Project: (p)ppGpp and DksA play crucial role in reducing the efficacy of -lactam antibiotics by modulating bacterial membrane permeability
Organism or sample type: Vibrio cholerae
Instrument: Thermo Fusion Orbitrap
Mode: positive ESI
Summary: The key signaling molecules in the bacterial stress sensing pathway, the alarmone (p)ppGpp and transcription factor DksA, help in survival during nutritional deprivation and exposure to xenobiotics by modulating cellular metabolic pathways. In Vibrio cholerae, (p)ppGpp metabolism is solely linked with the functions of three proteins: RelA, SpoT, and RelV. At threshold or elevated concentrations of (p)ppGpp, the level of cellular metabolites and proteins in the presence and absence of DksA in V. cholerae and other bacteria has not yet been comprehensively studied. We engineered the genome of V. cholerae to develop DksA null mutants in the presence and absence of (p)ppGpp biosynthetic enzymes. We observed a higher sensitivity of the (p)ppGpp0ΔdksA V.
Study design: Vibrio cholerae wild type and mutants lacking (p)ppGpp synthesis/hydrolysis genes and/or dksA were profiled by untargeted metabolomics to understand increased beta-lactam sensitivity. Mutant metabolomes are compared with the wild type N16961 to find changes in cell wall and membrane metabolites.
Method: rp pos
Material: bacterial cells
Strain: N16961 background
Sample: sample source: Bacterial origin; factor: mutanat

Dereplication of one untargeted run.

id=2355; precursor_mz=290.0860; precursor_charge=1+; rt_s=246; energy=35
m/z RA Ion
50.042 6
60.074 7
75.038 8
86.097 19
139.079 7
157.134 16
162.128 6
174.039 100 C5H5N5NaO+
262.880 8
290.087 10 precursor
$$$$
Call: The ion is C10H13N5NaO4+. This ion alone may not settle the call. Estimated probability 0.94.

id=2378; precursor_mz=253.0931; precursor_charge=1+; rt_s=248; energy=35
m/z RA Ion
137.046 100 C5H5N4O+ from *n1cnc2c(=O)[nH]cnc21
$$$$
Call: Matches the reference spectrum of Deoxyinosine. Formula C10H12N4O4, ion [M+H]+, structure O=c1[nH]cnc2c1ncn2C1CC(O)C(CO)O1.

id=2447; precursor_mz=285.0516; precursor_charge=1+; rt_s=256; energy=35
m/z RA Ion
69.034 9 C4H5O+
72.933 8
81.896 10
115.040 11 C5H7O3+
136.014 25
152.057 17
153.041 100
153.061 16 C8H11NS+•
285.053 73 precursor
$$$$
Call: The ion is C9H14N2NaO5S+. This ion alone may not settle the call. Estimated probability 0.97.

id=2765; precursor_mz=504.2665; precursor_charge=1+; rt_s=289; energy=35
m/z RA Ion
72.081 30 C4H10N+
86.097 100 C5H12N+
93.900 15
115.907 15
120.900 13
126.055 14 C6H8NO2+
185.165 58 C10H21N2O+
187.072 22 C7H11N2O4+
189.088 42 C7H13N2O4+
213.160 36 C11H21N2O2+
217.082 96 C8H13N2O5+
292.115 92 C10H18N3O7+
$$$$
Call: C21H38N5O9+; most likely C21H37N5O9 as [M+H]+. No structure assigned. Estimated probability 0.98.

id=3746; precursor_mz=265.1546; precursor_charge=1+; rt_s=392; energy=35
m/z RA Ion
55.054 9 C4H7+
72.081 100 C4H10N+
97.881 4
100.004 4 C3H2NO3+
120.081 14 C8H10N+
166.087 7 C9H12NO2+
202.027 5
$$$$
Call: The ion is C14H21N2O3+. Estimated probability 1.00.

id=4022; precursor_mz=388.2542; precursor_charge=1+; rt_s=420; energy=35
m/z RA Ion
66.892 13
67.057 16
72.081 21
73.047 17
84.082 13
89.060 100 C4H9O2+
133.086 48 C6H13O3+
306.293 15
356.071 16
371.229 33 C16H35O9+
$$$$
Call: The ion is C16H38NO9+. Estimated probability 0.99.

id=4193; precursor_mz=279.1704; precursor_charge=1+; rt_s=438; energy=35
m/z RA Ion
57.070 11 C4H9+
69.070 6 C5H9+
86.097 61 C5H12N+
120.081 4 C8H10N+
149.024 100 C8H5O3+
219.057 5
$$$$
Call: C15H23N2O3+; most likely C15H22N2O3 as [M+H]+. No structure assigned. Estimated probability 0.96.
Chance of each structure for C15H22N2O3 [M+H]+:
- H-Ile-Phe, CCC(C)C(N)C(=O)NC(Cc1ccccc1)C(=O)O 17%
- H-Leu-Phe-OH, CC(C)CC(N)C(=O)NC(Cc1ccccc1)C(=O)O 6%
- other 77%

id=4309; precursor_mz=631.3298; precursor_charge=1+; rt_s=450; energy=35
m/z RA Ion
72.081 41 C4H10N+
86.097 100 C5H12N+
97.073 15
185.165 47 C10H21N2O+
216.883 21
247.130 21 C10H19N2O5+
256.931 16
258.985 15
270.181 15 C13H24N3O3+
288.085 17 C12H16O8+•
341.704 16
404.192 15 C16H28N4O8+•
404.462 15
419.180 24 C16H27N4O9+
478.701 16
500.237 32 C21H34N5O9+
510.750 14
519.337 15
631.332 33 precursor
$$$$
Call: C27H47N6O11+; most likely C27H46N6O11 as [M+H]+. No structure assigned. Estimated probability 0.91.

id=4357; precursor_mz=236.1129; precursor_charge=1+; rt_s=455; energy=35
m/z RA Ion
50.035 18
59.049 29 C3H7O+
71.936 17
95.998 19
159.066 100 C7H11O4+
$$$$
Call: The ion is C9H18NO6+. Estimated probability 1.00.
Chance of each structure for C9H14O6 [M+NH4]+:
- triacetin, CC(=O)OCC(COC(C)=O)OC(C)=O 38%
- other 62%

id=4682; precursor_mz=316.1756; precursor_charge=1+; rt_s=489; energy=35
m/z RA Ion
55.054 5 C4H7+
57.034 6 C3H5O+
69.034 71 C4H5O+
83.050 23 C5H7O+
85.029 19 C4H5O2+
87.044 5 C4H7O2+
103.039 5 C4H7O3+
107.086 65 C8H11+
111.044 21 C6H7O2+
119.086 6 C9H11+
129.055 37 C6H9O3+
135.081 100 C9H11O+
147.066 19 C6H11O4+
165.076 43 C6H13O5+
$$$$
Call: The ion is C15H26NO6+. Estimated probability 0.99.

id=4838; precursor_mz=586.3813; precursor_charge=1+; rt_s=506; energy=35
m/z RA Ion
50.043 14
66.988 15
71.002 13
72.081 48 C4H10N+
86.097 100 C5H12N+
88.940 15
132.103 20 C6H14NO2+
185.165 58 C10H21N2O+
197.129 17 C10H17N2O2+
211.954 18
213.160 80 C11H21N2O2+
215.140 28 C10H19N2O3+
243.135 22 C11H19N2O4+
327.363 15 C22H47O+
342.204 74 C16H28N3O5+
378.032 15
384.735 14
455.288 41 C22H39N4O6+
490.701 15
$$$$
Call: C28H52N5O8+; most likely C28H51N5O8 as [M+H]+. No structure assigned. Estimated probability 0.94.

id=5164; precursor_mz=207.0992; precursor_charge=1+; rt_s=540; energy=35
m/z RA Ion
55.054 43 C4H7+
60.046 31
62.998 35
69.070 98 C5H9+
73.065 100 C4H9O+
80.948 55
81.070 41 C6H9+
95.086 37 C7H11+
105.070 45 C8H9+
109.101 46 C8H13+
119.086 62 C9H11+
123.117 38 C9H15+
126.946 37
133.043 39
137.097 63 C9H13O+
149.993 66
150.002 35
$$$$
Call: The ion is C10H16NaO3+. This ion alone may not settle the call. Estimated probability 0.93.
